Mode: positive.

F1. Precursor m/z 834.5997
- Tall [> 25 %]: 184.072 146.980
- Medium [5–25 %]: 649.517 834.603 [precursor] 651.531 775.516 185.075 832.584 629.545 [C41H73O4+] 773.503
- Short [≤ 5 %]: 650.518 775.461 774.522 652.531 776.539 653.536 627.523 164.995
ID: Lipid PC 40:6 (C48H84NO8P, [M+H]+); chains and positions are not fixed. Retention time: 8.0 min.

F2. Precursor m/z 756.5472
- Tall [> 25 %]: 184.072
- Medium [5–25 %]: 619.517 [C39H72O3P+ loss of C3H7NO5] 753.636 620.522 226.956 618.575 [C40H76NO3+ loss of C2H3O5P] 688.597 687.603
- Short [≤ 5 %]: 754.671 692.618 715.462 124.998 689.543 754.476 754.714 513.142
ID: PC 34:3, C42H78NO8P, [M+H]+; phosphatidylcholine by its class-specific fragments. Sum composition; the individual chains are not resolved. Retention time: 11.0 min.

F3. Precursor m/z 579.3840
- Tall [> 25 %]: 417.335 [C27H45O3+ loss of C6H10O5] 381.315 [C27H41O+ loss of C6H14O7] 177.126 [C12H17O+] 418.340
- Medium [5–25 %]: 382.315 97.062 399.327 269.188 [C19H25O+] 297.222 363.304 201.163 [C15H21+] 203.178 [C15H23+] 417.253 229.160 205.188 400.327 191.181 255.176 121.100 [C9H13+] 211.152 311.232 135.112
ID: C33H55O8+; most likely C33H54O8 as [M+H]+. No structure assigned. Likely class: Steroids and steroid derivatives. Retention time: 5.5 min.

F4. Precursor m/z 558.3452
- Tall [> 25 %]: 522.324 [C29H48NO5S+ loss of 2 H2O] 504.313 [C29H46NO4S+ loss of 3 H2O] 201.164 [C15H21+] 215.177 [C16H23+] 126.020 523.321
- Medium [5–25 %]: 161.132 [C12H17+] 175.147 [C13H19+] 255.211 [C16H31S+] 379.297 236.056 159.116 [C12H15+] 502.301 145.100 [C11H13+] 505.318 149.131 [C11H17+] 208.065 213.162 [C16H21+] 241.193 [C18H25+] 199.149 189.162 [C14H21+] 187.148 [C14H19+]
ID: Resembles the [M+H]+ spectrum of a known compound (CC(CCC(O)C(C)C(=O)O)C1CCC2C3C(O)CC4CC(O)CCC4(C)C3CCC12C, m/z 451.3418); the precursor differs by +C2H5NO2S. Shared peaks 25, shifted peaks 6. Formula C29H51NO7S, [M+H]+. The link is tentative. Retention time: 5.0 min.

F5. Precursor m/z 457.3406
- Tall [> 25 %]: 233.089 [C8H19NaO4P+] 120.964 345.217
- Medium [5–25 %]: 251.101 234.096 455.310 346.224 455.387 135.001 252.105
- Short [≤ 5 %]: 187.128 189.007 300.273 363.225 111.116
ID: C24H51O4P, seen as [M+Na]+. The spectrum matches Tris(2-ethylhexyl)phosphate, CCCCC(CC)COP(=O)(OCC(CC)CCCC)OCC(CC)CCCC (MSI level 2). Retention time: 8.7 min.

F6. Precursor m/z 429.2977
- Tall [> 25 %]: 413.304 429.301 [precursor] 213.163 [C16H21+] 367.297 [C26H39O+ loss of CH2O3]
- Medium [5–25 %]: 253.195 [C19H25+ loss of C8H16O4] 227.179 [C17H23+] 255.208 [C19H27+ loss of C8H14O4] 159.117 [C12H15+] 145.100 [C11H13+] 414.304 161.129 411.293 173.131 [C13H17+] 254.204 171.116 [C13H15+] 185.132 [C14H17+] 199.145 241.195 [C18H25+ loss of C9H16O4] 239.176 187.148 [C14H19+] 147.116 [C11H15+] 383.292
ID: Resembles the [M+H-2H2O]+ spectrum of Varanic acid (CC(CCC(O)C(C)C(=O)O)C1CCC2C3C(O)CC4CC(O)CCC4(C)C3CC(O)C12C, m/z 431.3156); the precursor differs by -H2. 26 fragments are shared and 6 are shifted. Ion formula C27H41O4+. The link is tentative. Retention time: 5.2 min.

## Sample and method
Source given for the study: animalia
Instrument: maXis
Preparation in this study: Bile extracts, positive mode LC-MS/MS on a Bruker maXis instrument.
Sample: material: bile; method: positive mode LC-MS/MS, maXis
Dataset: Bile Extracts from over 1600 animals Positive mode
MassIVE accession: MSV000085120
